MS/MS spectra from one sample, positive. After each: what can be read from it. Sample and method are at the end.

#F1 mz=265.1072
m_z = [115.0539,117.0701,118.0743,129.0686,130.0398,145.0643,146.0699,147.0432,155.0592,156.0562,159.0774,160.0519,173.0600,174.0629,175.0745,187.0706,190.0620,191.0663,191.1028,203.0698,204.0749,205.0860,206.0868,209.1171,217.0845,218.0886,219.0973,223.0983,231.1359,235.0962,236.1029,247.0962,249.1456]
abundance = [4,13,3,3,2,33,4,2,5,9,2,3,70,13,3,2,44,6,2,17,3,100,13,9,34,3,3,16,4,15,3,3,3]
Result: Fragments: 205.0860 C12H13O3+, 203.0698 C12H11O3+, 173.0600 C11H9O2+, 145.0643 C10H9O+. Ion formula C14H17O5+; adduct and structure open. (p = 1.00). RT 2.9 min.

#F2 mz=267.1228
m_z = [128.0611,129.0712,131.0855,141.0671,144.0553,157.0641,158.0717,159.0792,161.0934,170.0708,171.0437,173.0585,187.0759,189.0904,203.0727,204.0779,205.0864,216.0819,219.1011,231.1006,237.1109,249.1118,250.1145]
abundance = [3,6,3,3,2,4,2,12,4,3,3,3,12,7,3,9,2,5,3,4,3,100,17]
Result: Peaks explained: 249.1118 C14H17O4+, 189.0904 C12H13O2+, 187.0759 C12H11O2+. Likely formula C14H18O5 ([M+H]+, ion C14H19O5+). (p = 0.91). RT 2.5 min.

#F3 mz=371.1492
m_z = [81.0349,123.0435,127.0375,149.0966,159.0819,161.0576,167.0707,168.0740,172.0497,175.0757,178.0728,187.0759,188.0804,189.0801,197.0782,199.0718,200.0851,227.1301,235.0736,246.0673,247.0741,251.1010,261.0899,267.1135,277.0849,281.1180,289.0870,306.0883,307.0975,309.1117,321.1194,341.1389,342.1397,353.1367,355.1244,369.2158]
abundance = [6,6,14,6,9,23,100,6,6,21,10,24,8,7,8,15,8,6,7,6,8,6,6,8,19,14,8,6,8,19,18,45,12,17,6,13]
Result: Peaks explained: 341.1389 C20H21O5+, 187.0759 C12H11O2+, 175.0757 C11H11O2+, 167.0707 C9H11O3+. Ion formula C21H23O6+; adduct and structure open. (p = 0.94). RT 3.2 min.

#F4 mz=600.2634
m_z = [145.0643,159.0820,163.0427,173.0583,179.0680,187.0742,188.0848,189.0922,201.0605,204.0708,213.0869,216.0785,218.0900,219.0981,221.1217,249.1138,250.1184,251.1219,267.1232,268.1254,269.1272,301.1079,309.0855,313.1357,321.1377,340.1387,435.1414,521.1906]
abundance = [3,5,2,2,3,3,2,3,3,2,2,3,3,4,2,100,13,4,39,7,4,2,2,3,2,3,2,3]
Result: Ion formula C28H42NO13+; adduct and structure open. Likely class: Lignan glycosides. (p = 1.00). RT 2.6 min.

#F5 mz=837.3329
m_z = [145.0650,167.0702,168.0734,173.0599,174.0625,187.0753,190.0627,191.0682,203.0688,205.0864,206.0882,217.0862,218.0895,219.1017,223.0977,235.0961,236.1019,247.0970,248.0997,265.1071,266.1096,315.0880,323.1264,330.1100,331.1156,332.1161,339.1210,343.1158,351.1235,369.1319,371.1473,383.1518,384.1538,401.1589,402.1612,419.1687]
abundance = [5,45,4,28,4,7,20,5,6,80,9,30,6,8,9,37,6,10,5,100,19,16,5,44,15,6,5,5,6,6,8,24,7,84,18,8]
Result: Fragment formulas: 401.1589 C22H25O7+, 265.1071 C14H17O5+, 205.0864 C12H13O3+. Ion formula C44H53O16+; adduct and structure open. (p = 1.00). RT 2.9 min.

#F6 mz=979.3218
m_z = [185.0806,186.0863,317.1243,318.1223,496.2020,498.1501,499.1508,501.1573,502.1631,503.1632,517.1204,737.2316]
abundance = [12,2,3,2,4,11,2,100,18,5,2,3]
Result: Main product ions: 501.1573 C20H30NaO13+, 185.0806 C9H13O4+. Ion formula C40H60NaO26+; adduct and structure open. (p = 0.97). RT 2.0 min.

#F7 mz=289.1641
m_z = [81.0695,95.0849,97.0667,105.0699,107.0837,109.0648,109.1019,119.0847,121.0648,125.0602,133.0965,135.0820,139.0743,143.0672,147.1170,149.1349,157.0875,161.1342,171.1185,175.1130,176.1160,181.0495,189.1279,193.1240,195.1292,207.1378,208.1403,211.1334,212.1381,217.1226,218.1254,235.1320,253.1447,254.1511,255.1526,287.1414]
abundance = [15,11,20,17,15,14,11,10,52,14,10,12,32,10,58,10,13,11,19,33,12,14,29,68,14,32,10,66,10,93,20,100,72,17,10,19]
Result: Main product ions: 235.1320 C14H19O3+, 217.1226 C14H17O2+. Likely formula C14H24O6 ([M+H]+, ion C14H25O6+). (p = 0.95). RT 2.7 min.
Possible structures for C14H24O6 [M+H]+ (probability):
- 3,10-dihydroxy-4,9-dimethyldodec-6-enedioic acid, CC(CC=CCC(C)C(O)CC(=O)O)C(O)CC(=O)O (30%)
- something else (70%)

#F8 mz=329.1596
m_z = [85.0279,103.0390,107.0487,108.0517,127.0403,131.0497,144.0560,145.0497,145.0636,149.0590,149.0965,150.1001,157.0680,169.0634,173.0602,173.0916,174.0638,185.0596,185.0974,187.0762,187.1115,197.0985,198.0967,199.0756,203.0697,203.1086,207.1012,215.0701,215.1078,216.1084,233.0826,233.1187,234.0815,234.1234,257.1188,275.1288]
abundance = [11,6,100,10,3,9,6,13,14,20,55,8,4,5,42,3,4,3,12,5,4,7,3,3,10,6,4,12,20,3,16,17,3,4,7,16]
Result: Likely formula C16H24O7 ([M+H]+, ion C16H25O7+). (p = 0.99). RT 2.3 min.
Possible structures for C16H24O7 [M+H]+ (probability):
- Rhododendrin, CC(CCc1ccc(O)cc1)OC1OC(CO)C(O)C(O)C1O (47%)
- CC(O)CCc1ccc(OC2OC(CO)C(O)C(O)C2O)cc1 (10%)
- something else (43%)

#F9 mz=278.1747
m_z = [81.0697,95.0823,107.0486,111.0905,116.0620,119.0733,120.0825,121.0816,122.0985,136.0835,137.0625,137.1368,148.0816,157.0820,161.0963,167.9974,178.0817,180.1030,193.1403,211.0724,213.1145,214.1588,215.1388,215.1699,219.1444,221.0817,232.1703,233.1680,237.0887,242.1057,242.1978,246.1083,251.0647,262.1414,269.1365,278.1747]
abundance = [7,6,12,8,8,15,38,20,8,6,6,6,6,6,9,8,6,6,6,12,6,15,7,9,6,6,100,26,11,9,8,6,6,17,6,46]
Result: Fragments: 232.1703 C15H22NO+, 214.1588 C15H20N+, 161.0963 C11H13O+, 107.0486 C7H7O+, 81.0697 C6H9+. Ion formula C16H24NO3+; adduct and structure open. (p = 0.98). RT 3.3 min.

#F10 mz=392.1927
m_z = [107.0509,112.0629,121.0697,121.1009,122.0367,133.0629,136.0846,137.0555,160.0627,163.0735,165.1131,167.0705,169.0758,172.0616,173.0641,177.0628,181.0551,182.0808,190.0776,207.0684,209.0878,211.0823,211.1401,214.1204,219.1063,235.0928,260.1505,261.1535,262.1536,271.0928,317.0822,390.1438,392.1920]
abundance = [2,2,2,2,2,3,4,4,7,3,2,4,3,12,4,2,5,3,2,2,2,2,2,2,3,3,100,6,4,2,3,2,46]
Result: Fragment formulas: 260.1505 C13H18N5O+, 172.0616 C8H6N5+, 137.0555 C3H9N2O4+. Likely formula C18H25N5O5 ([M+H]+, ion C18H26N5O5+). Likely class: Purine nucleosides. (p = 0.91). RT 2.8 min.
Possible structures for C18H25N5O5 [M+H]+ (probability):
- CCCCCC(O)c1cnc2c3ncn(C4OC(CO)C(O)C4O)c3ncn12 (in silico) (19%)
- CCCCCC(O)C#Cc1nc(N)c2ncn(C3OC(CO)C(O)C3O)c2n1 (12%)
- something else (69%)

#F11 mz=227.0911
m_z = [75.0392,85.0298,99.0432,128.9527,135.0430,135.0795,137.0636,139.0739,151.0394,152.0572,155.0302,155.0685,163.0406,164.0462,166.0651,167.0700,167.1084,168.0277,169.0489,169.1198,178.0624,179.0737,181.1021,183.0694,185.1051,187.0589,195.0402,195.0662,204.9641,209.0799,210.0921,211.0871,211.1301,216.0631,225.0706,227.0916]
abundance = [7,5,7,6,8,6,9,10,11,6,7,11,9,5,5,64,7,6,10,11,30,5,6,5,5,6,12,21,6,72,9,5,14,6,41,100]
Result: Peaks explained: 209.0799 C11H13O4+, 167.0700 C9H11O3+, 151.0394 C8H7O3+. Ion formula C11H15O5+; adduct and structure open. (p = 0.93). RT 1.9 min.

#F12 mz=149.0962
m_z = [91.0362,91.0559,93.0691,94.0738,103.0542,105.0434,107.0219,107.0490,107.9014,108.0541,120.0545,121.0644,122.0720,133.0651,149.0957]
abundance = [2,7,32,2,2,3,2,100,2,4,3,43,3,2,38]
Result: Assigned ions: 121.0644 C8H9O+, 107.0490 C7H7O+, 93.0691 C7H9+. Ion formula C10H13O+; adduct and structure open. (p = 1.00). RT 2.4 min.
